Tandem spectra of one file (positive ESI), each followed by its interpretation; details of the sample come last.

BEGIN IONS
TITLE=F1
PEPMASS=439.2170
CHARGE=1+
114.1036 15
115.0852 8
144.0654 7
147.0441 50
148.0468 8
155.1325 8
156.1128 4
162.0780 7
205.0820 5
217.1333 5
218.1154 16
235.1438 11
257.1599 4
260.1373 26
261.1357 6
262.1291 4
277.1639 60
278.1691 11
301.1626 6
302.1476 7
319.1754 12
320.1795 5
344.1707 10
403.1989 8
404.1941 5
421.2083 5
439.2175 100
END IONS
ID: Likely formula C20H30N4O7 ([M+H]+, ion C20H31N4O7+). Retention time: 66 s.
Assigned peaks: 115.0852 = C5H11N2O+ | 144.0654 = C6H10NO3+ | 147.0441 = C9H7O2+ | 156.1128 = C7H14N3O+ | 205.0820 = C7H13N2O5+ | 217.1333 = C13H17N2O+ | 235.1438 = C13H19N2O2+ | 257.1599 = C11H21N4O3+ | 261.1357 = C13H17N4O2+ | 262.1291 = C11H20NO6+ | 344.1707 = C16H26NO7+ (C4H5N3 lost) | 403.1989 = C20H27N4O5+ (2 H2O lost) | 421.2083 = C20H29N4O6+ (H2O lost) | 439.2175 = precursor
Chance of each structure for C20H30N4O7 [M+H]+: N=C(NCCCCNC(=O)C=Cc1ccc(O)cc1)NC1OC(CO)C(O)C(O)C1O (in silico) 15% | not listed 85%

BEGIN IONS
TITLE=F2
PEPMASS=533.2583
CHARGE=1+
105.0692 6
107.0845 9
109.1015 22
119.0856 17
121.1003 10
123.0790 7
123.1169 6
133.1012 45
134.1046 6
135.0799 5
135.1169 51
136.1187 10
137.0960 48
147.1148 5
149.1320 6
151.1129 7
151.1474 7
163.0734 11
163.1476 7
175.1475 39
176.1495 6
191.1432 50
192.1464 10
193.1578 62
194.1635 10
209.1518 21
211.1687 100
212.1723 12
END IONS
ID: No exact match. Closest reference: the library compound, CC1=CC(=O)CC(C)(C)C1CCC(C)OC1OC(COC2OCC(O)C(O)C2O)C(O)C(O)C1O ([M+H]+ 505.2643), shifted by +27.9949 (+CO). So [M+H]+ of C25H40O12. The scaffold is a hypothesis. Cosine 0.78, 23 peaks. Retention time: 168 s.
Assigned peaks: 105.0692 = C8H9+ | 107.0845 = C8H11+ | 109.1015 = C8H13+ | 119.0856 = C9H11+ | 121.1003 = C9H13+ | 123.0790 = C8H11O+ | 123.1169 = C9H15+ | 133.1012 = C10H13+ | 135.0799 = C9H11O+ | 135.1169 = C10H15+ | 137.0960 = C9H13O+ | 149.1320 = C11H17+ | 151.1129 = C10H15O+ | 151.1474 = C11H19+ | 175.1475 = C13H19+ | 193.1578 = C13H21O+ | 211.1687 = C13H23O2+

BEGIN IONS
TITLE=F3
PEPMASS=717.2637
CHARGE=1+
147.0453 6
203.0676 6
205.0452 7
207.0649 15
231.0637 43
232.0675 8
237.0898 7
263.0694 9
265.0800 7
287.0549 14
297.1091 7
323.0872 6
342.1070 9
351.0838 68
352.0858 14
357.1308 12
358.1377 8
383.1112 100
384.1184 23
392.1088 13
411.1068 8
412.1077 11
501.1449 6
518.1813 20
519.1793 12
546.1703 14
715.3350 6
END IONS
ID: Likely formula C38H40N2O12 ([M+H]+, ion C38H41N2O12+). Retention time: 175 s.
Assigned peaks: 203.0676 = C7H11N2O5+ | 205.0452 = C6H9N2O6+ | 207.0649 = C11H11O4+ | 231.0637 = C13H11O4+ | 237.0898 = C16H13O2+ | 263.0694 = C17H11O3+ | 265.0800 = C12H13N2O5+ | 287.0549 = C15H11O6+ | 297.1091 = C13H17N2O6+ | 411.1068 = C22H19O8+ | 518.1813 = C29H28NO8+
Chance of each structure for C38H40N2O12 [M+H]+: COc1cc(C2c3c(cc(OC)c(O)c3OC)C=C(C(=O)NCC(O)c3ccc(O)cc3)C2C(=O)NCC(O)c2ccc(O)cc2)cc(OC)c1O (in silico) 17% | COc1cc(C=C(C(=O)NCC(O)c2ccc(O)cc2)C(=Cc2cc(OC)c(O)c(OC)c2)C(=O)NCC(O)c2ccc(O)cc2)cc(OC)c1O (in silico) 3% | not listed 80%

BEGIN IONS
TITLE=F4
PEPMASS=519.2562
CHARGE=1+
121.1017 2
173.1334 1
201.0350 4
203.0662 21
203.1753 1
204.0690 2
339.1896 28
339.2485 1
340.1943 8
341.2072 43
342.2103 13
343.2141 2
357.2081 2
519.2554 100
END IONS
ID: Likely formula C26H40O9 ([M+Na]+, ion C26H40NaO9+). Retention time: 216 s.
Assigned peaks: 121.1017 = C9H13+ | 203.0662 = C10H12NaO3+ | 341.2072 = C20H30NaO3+ | 357.2081 = C22H29O4+ | 519.2554 = precursor

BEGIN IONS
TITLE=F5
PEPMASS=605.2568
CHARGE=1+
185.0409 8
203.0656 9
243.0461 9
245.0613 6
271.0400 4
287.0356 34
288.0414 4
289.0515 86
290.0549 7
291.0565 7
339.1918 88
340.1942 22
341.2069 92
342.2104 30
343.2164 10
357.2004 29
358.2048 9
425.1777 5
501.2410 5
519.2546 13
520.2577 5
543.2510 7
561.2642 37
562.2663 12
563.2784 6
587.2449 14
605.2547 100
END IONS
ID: Likely formula C29H42O12 ([M+Na]+, ion C29H42NaO12+). Retention time: 228 s.
Assigned peaks: 185.0409 = C6H10NaO5+ | 243.0461 = C8H12NaO7+ | 339.1918 = C20H28NaO3+ | 341.2069 = C20H30NaO3+ | 519.2546 = C26H40NaO9+ (C3H2O3 lost) | 561.2642 = C28H42NaO10+ (CO2 lost) | 587.2449 = C29H40NaO11+ (H2O lost) | 605.2547 = precursor

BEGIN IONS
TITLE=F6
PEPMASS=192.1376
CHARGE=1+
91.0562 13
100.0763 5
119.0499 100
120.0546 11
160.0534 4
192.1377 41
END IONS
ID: The ion is C12H18NO+. Retention time: 248 s.
Assigned peaks: 100.0763 = C5H10NO+ (C7H8 lost) | 119.0499 = C8H7O+ (C4H11N lost) | 192.1377 = precursor

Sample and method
Sample origin: Capsicum annuum
MS platform: maXis
Method: maXis QTOF, C18, positive mode
Material: leaf
Dataset: 3D Nightshade MaXis
